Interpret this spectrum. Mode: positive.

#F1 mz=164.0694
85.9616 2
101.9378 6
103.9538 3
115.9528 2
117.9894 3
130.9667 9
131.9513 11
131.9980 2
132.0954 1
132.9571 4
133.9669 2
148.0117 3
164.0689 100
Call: No confident match or formula. It comes off at 255 s.

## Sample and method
Sample origin: Mus musculus
Mass spectrometer: 6545 Q-TOF LC/MS
Study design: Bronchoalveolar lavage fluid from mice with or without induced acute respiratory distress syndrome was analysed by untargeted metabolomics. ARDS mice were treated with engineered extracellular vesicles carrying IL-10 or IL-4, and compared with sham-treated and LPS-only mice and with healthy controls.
Material: bronchoalveolar lavage fluid
Health: ARDS (acute respiratory distress syndrome)
Treatment: IL-10 engineered extracellular vesicles
Latitude and longitude as deposited: 40.00 N, 83.02 W
Extract: chloroform-methanol-water (1:3:1)
Study: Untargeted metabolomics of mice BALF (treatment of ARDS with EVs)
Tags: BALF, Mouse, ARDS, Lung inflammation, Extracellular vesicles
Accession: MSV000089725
